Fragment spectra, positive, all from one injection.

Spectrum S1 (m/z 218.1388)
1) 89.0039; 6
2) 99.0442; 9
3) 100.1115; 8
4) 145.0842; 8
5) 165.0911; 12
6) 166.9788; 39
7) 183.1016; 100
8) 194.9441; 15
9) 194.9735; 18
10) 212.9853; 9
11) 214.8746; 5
Composition C10H20NO4+; not identified further. RT = 1.5 min.
Assigned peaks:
- 99.0442 C5H7O2+
- 165.0911 C10H13O2+
- 183.1016 C10H15O3+
Ranked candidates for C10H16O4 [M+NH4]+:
- 3-(2-hydroxy-3-methyloxolan-2-yl)-3-methyloxolan-2-one, CC1CCOC1(O)C1(C)CCOC1=O, p=0.12
- 4-(2,2-dimethyl-5-oxooxolan-3-yl)butanoic acid, CC1(C)OC(=O)CC1CCCC(=O)O, p=0.05
- none of these, p=0.83

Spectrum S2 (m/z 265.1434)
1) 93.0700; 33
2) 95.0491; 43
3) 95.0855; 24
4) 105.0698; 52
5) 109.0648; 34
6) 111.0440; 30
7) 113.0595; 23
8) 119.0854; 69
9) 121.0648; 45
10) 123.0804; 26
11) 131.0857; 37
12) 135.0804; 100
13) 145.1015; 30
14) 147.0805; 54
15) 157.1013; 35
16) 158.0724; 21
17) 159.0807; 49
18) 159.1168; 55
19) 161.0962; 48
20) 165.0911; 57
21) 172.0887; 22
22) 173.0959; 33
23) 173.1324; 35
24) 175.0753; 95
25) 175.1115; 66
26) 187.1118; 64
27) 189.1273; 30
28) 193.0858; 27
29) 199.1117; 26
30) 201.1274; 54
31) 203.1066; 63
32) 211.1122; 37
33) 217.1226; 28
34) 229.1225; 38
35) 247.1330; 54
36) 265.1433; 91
Composition C15H21O4+; not identified further. RT = 1.6 min.
Assigned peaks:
- 93.0700 C7H9+
- 95.0491 C6H7O+
- 95.0855 C7H11+
- 105.0698 C8H9+
- 109.0648 C7H9O+
- 111.0440 C6H7O2+
- 113.0595 C6H9O2+
- 119.0854 C9H11+
- 121.0648 C8H9O+
- 123.0804 C8H11O+
- 131.0857 C10H11+
- 135.0804 C9H11O+
- 145.1015 C11H13+
- 147.0805 C10H11O+
- 157.1013 C12H13+
- 158.0724 C11H10O+•
- 159.0807 C11H11O+
- 159.1168 C12H15+
- 161.0962 C11H13O+
- 165.0911 C10H13O2+
- 172.0887 C12H12O+•
- 173.0959 C12H13O+
- 173.1324 C13H17+
- 175.0753 C11H11O2+
- 175.1115 C12H15O+
- 187.1118 C13H15O+
- 189.1273 C13H17O+
- 193.0858 C11H13O3+
- 199.1117 C14H15O+
- 201.1274 C14H17O+
- 203.1066 C13H15O2+
- 211.1122 C15H15O+
- 217.1226 C14H17O2+
- 229.1225 C15H17O2+
- 247.1330 C15H19O3+
- 265.1433 C15H21O4+ precursor

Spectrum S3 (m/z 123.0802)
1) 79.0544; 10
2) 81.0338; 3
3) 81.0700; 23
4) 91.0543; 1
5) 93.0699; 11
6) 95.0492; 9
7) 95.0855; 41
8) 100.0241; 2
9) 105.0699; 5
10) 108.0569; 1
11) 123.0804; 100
Composition C8H11O+; not identified further. RT = 1.5 min.
Assigned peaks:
- 79.0544 C6H7+
- 81.0338 C5H5O+
- 81.0700 C6H9+
- 93.0699 C7H9+
- 95.0492 C6H7O+
- 95.0855 C7H11+
- 105.0699 C8H9+
- 123.0804 C8H11O+ precursor

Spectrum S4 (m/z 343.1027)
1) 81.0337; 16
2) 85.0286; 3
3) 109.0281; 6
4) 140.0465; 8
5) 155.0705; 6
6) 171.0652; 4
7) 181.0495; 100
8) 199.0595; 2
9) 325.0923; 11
Composition C15H19O9+; not identified further. RT = 1.6 min.
Assigned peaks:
- 81.0337 C5H5O+
- 109.0281 C6H5O2+
- 155.0705 C8H11O3+
- 181.0495 C9H9O4+
- 325.0923 C15H17O8+

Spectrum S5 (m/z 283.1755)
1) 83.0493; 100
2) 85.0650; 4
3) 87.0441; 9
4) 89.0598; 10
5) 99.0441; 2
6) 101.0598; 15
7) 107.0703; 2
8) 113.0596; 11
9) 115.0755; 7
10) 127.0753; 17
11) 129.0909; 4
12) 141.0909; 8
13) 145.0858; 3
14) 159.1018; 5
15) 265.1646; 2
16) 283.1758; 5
Ion C12H27O7+, likely [M+H]+ of C12H26O7; structure open. RT = 1.3 min.
Assigned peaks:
- 83.0493 C5H7O+
- 85.0650 C5H9O+
- 87.0441 C4H7O2+
- 89.0598 C4H9O2+
- 101.0598 C5H9O2+
- 113.0596 C6H9O2+
- 115.0755 C6H11O2+
- 127.0753 C7H11O2+
- 141.0909 C8H13O2+
- 283.1758 C12H27O7+ precursor

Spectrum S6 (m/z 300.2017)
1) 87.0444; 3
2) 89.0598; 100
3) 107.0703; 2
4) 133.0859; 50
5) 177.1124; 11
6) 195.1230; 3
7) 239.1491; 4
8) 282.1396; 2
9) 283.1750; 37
C12H26O7, seen as [M+NH4]+; assigned to Hexaethylene glycol, OCCOCCOCCOCCOCCOCCO. RT = 1.8 min.
Assigned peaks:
- 89.0598 C4H9O2+ (piece *CCOCCO)
- 133.0859 C6H13O3+ (piece *CCOCCOCCO)
- 283.1750 C12H27O7+
Ranked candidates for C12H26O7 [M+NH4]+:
- Hexaethylene glycol, OCCOCCOCCOCCOCCOCCO, p=0.95
- none of these, p=0.05

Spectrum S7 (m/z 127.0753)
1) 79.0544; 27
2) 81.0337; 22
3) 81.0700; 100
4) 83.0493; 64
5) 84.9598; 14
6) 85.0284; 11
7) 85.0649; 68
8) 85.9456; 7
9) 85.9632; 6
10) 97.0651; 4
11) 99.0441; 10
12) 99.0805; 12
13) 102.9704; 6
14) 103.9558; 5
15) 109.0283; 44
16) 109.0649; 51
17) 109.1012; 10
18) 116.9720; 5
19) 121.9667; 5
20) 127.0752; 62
Composition C7H11O2+; not identified further. RT = 1.4 min.
Assigned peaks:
- 79.0544 C6H7+
- 81.0337 C5H5O+
- 81.0700 C6H9+
- 83.0493 C5H7O+
- 85.0284 C4H5O2+
- 85.0649 C5H9O+
- 97.0651 C6H9O+
- 99.0441 C5H7O2+
- 99.0805 C6H11O+
- 109.0649 C7H9O+
- 127.0752 C7H11O2+ precursor

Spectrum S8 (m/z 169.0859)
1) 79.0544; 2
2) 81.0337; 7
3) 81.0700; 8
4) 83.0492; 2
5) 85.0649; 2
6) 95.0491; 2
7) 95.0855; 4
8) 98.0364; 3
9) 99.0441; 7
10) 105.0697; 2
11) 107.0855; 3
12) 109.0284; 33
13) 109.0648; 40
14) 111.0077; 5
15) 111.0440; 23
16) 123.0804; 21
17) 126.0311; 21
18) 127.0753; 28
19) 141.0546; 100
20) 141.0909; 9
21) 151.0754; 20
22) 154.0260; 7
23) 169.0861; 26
Composition C9H13O3+; not identified further. RT = 1.6 min.
Assigned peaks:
- 81.0337 C5H5O+
- 81.0700 C6H9+
- 99.0441 C5H7O2+
- 109.0284 C6H5O2+
- 109.0648 C7H9O+
- 111.0077 C5H3O3+
- 111.0440 C6H7O2+
- 123.0804 C8H11O+
- 126.0311 C6H6O3+•
- 127.0753 C7H11O2+
- 141.0546 C7H9O3+
- 141.0909 C8H13O2+
- 151.0754 C9H11O2+
- 169.0861 C9H13O3+ precursor

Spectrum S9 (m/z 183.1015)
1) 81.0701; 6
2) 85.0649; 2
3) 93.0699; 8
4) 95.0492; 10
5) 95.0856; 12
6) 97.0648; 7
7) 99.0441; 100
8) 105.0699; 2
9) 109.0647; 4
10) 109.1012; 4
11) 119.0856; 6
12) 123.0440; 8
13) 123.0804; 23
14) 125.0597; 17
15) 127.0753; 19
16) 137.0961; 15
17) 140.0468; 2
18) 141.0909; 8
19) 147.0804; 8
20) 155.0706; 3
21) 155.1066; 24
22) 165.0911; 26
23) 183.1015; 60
Composition C10H15O3+; not identified further. RT = 1.8 min.
Assigned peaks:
- 81.0701 C6H9+
- 93.0699 C7H9+
- 95.0492 C6H7O+
- 95.0856 C7H11+
- 97.0648 C6H9O+
- 99.0441 C5H7O2+
- 109.0647 C7H9O+
- 109.1012 C8H13+
- 119.0856 C9H11+
- 123.0440 C7H7O2+
- 123.0804 C8H11O+
- 125.0597 C7H9O2+
- 127.0753 C7H11O2+
- 137.0961 C9H13O+
- 141.0909 C8H13O2+
- 147.0804 C10H11O+
- 155.1066 C9H15O2+
- 165.0911 C10H13O2+
- 183.1015 C10H15O3+ precursor

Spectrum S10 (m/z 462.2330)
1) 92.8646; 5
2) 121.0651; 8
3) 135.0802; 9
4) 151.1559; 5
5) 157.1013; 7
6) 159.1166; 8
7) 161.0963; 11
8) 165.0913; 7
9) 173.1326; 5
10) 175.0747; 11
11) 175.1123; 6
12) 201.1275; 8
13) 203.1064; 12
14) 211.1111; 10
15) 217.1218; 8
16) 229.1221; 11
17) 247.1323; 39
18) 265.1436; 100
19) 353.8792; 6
Ion C21H36NO10+, likely [M+NH4]+ of C21H32O10; structure open. RT = 1.6 min.
Assigned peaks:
- 121.0651 C8H9O+
- 135.0802 C9H11O+
- 157.1013 C12H13+
- 159.1166 C12H15+
- 161.0963 C11H13O+
- 165.0913 C10H13O2+
- 173.1326 C13H17+
- 175.0747 C11H11O2+
- 175.1123 C12H15O+
- 201.1275 C14H17O+
- 203.1064 C13H15O2+
- 211.1111 C15H15O+
- 217.1218 C14H17O2+
- 229.1221 C15H17O2+
- 247.1323 C15H19O3+
- 265.1436 C15H21O4+
Ranked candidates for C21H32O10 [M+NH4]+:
- dihydrophaseic acid 4-O-glucoside, CC(C=CC1(O)C2(C)COC1(C)CC(OC1OC(CO)C(O)C(O)C1O)C2)=CC(=O)O, p=0.26
- CC1C2(OC3OC(CO)C(O)C(O)C3O)CC34CC(=O)OC3(CC(O)C4C)C1(C)CO2, p=0.05
- none of these, p=0.69

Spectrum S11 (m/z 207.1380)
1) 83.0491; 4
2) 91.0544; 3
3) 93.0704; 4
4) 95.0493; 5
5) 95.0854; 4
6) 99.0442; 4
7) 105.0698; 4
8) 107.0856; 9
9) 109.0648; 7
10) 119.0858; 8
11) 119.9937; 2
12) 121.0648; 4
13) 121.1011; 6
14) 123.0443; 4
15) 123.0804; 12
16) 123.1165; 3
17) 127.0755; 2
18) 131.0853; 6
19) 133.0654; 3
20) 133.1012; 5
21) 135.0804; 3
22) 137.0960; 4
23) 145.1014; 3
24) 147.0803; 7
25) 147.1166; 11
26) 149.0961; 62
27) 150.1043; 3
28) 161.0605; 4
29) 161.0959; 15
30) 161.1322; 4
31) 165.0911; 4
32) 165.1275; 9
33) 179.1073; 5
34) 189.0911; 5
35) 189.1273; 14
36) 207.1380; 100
Composition C13H19O2+; not identified further. RT = 1.5 min.
Assigned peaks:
- 83.0491 C5H7O+
- 91.0544 C7H7+
- 93.0704 C7H9+
- 95.0493 C6H7O+
- 95.0854 C7H11+
- 99.0442 C5H7O2+
- 105.0698 C8H9+
- 107.0856 C8H11+
- 109.0648 C7H9O+
- 119.0858 C9H11+
- 121.0648 C8H9O+
- 121.1011 C9H13+
- 123.0443 C7H7O2+
- 123.0804 C8H11O+
- 123.1165 C9H15+
- 131.0853 C10H11+
- 133.0654 C9H9O+
- 133.1012 C10H13+
- 135.0804 C9H11O+
- 137.0960 C9H13O+
- 145.1014 C11H13+
- 147.0803 C10H11O+
- 147.1166 C11H15+
- 149.0961 C10H13O+
- 161.0959 C11H13O+
- 161.1322 C12H17+
- 165.0911 C10H13O2+
- 165.1275 C11H17O+
- 179.1073 C11H15O2+
- 189.1273 C13H17O+
- 207.1380 C13H19O2+ precursor

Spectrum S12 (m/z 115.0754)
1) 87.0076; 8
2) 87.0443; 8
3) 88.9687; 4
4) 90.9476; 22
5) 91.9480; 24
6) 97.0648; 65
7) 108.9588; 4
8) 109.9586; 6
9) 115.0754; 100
Ion C6H11O2+, likely [M+H]+ of C6H10O2; structure open. RT = 1.7 min.
Assigned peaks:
- 87.0443 C4H7O2+
- 97.0648 C6H9O+
- 115.0754 C6H11O2+ precursor
Ranked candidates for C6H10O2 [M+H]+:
- 2-Hexenoic acid, CCCC=CC(=O)O, p=0.13
- Hexane-2,5-dione, CC(=O)CCC(C)=O, p=0.07
- 4-Methyl-2-pentenoic acid, CC(C)C=CC(=O)O, p=0.04
- 5-Hexanolide, CC1CCCC(=O)O1, p=0.04
- Cyclopentanecarboxylic acid, O=C(O)C1CCCC1, p=0.03
- none of these, p=0.69

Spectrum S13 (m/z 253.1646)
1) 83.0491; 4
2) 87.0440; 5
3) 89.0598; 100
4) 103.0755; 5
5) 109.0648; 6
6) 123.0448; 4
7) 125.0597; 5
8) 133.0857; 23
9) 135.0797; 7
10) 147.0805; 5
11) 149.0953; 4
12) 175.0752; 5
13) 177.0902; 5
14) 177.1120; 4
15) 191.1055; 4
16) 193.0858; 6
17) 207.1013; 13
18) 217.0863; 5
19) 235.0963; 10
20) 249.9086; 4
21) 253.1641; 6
Ion C11H25O6+, likely [M+H]+ of C11H24O6; structure open. Class: Organooxygen compounds. RT = 1.9 min.
Assigned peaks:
- 87.0440 C4H7O2+
- 89.0598 C4H9O2+
- 103.0755 C5H11O2+
- 109.0648 C7H9O+
- 123.0448 C7H7O2+
- 125.0597 C7H9O2+
- 133.0857 C6H13O3+
- 135.0797 C9H11O+
- 177.1120 C8H17O4+
- 253.1641 C11H25O6+ precursor
Ranked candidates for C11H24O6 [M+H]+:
- OCCCOCCOCCOCCOCCO (in silico), p=0.09
- CC(O)COCCOCCOCCOCCO, p=0.05
- 2,5,8,11,14-Pentaoxahexadecan-16-ol, COCCOCCOCCOCCOCCO, p=0.04
- CC(CO)OCCOCCOCCOCCO (in silico), p=0.04
- none of these, p=0.78

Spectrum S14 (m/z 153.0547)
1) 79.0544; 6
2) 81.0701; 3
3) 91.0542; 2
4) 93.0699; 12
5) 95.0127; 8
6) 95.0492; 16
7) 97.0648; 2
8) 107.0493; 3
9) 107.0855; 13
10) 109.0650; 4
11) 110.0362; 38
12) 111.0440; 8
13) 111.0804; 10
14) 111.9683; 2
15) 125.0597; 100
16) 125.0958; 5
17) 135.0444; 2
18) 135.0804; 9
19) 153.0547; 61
Composition C8H9O3+; not identified further. May be an in-source fragment. RT = 1.9 min.
Assigned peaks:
- 79.0544 C6H7+
- 95.0127 C5H3O2+
- 95.0492 C6H7O+
- 109.0650 C7H9O+
- 110.0362 C6H6O2+•
- 111.0440 C6H7O2+
- 125.0597 C7H9O2+
- 153.0547 C8H9O3+ precursor

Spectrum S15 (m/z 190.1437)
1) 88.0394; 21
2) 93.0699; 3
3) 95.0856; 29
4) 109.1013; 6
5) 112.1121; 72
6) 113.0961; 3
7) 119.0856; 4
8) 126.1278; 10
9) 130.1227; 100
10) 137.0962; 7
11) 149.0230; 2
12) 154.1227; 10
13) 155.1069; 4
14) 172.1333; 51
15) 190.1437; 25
Ion C9H20NO3+, likely [M+H]+ of C9H19NO3; structure open. RT = 1.7 min.
Assigned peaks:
- 88.0394 C3H6NO2+
- 95.0856 C7H11+
- 109.1013 C8H13+
- 112.1121 C7H14N+
- 126.1278 C8H16N+
- 130.1227 C7H16NO+
- 137.0962 C9H13O+
- 154.1227 C9H16NO+
- 172.1333 C9H18NO2+
- 190.1437 C9H20NO3+ precursor
Ranked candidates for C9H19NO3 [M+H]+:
- CCCCCC(O)C(N)CC(=O)O (in silico), p=0.19
- CCCCC(O)CC(N)CC(=O)O (in silico), p=0.03
- none of these, p=0.78

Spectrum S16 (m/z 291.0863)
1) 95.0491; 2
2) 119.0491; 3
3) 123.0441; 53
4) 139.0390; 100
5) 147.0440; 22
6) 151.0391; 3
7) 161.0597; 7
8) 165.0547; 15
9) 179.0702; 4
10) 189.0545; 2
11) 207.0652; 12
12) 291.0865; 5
Level 2: epicatechin | C15H14O6 | [M+H]+ | Oc1cc(O)c2c(c1)OC(c1ccc(O)c(O)c1)C(O)C2 The spectrum does not separate it from 3`,4,4`,5,7-Pentahydroxyflavan (Oc1cc(O)c2c(c1)OC(c1ccc(O)c(O)c1)CC2O). RT = 1.6 min.
Assigned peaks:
- 95.0491 C6H7O+
- 119.0491 C8H7O+
- 123.0441 C7H7O2+
- 139.0390 C7H7O3+
- 147.0440 C9H7O2+
- 151.0391 C8H7O3+
- 161.0597 C10H9O2+
- 165.0547 C9H9O3+
- 179.0702 C10H11O3+
- 189.0545 C11H9O3+
- 207.0652 C11H11O4+
- 291.0865 C15H15O6+ precursor

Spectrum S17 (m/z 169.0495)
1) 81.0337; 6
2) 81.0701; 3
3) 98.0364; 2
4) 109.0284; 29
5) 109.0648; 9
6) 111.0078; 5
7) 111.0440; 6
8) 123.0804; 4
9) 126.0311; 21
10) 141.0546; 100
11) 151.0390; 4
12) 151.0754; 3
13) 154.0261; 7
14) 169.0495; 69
Composition C8H9O4+; not identified further. RT = 1.8 min.
Assigned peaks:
- 81.0337 C5H5O+
- 109.0284 C6H5O2+
- 111.0078 C5H3O3+
- 111.0440 C6H7O2+
- 126.0311 C6H6O3+•
- 141.0546 C7H9O3+
- 151.0390 C8H7O3+
- 169.0495 C8H9O4+ precursor

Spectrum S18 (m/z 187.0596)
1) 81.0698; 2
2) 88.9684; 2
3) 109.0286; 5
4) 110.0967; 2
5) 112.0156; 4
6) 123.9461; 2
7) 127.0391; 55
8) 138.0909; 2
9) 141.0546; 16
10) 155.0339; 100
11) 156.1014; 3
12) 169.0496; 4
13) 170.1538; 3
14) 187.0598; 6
Ion C8H11O5+, likely [M+H]+ of C8H10O5; structure open. RT = 1.7 min.
Assigned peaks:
- 109.0286 C6H5O2+
- 127.0391 C6H7O3+
- 141.0546 C7H9O3+
- 155.0339 C7H7O4+
- 187.0598 C8H11O5+ precursor
Ranked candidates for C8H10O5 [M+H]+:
- 5,6-dimethoxybenzene-1,2,4-triol, COc1c(O)cc(O)c(O)c1OC, p=0.08
- 3,6-dimethoxybenzene-1,2,4-triol, COc1cc(O)c(OC)c(O)c1O (in silico), p=0.07
- 2,4-dimethoxybenzene-1,3,5-triol, COc1c(O)cc(O)c(OC)c1O, p=0.04
- 4R-Talactone B, COC(=O)CC1=C(O)C(=O)OC1C, p=0.04
- none of these, p=0.77

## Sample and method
Study organism: Homo sapiens
MS platform: Q Exactive
Run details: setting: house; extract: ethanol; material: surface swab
Dataset: Homechem LCMS data
Tags: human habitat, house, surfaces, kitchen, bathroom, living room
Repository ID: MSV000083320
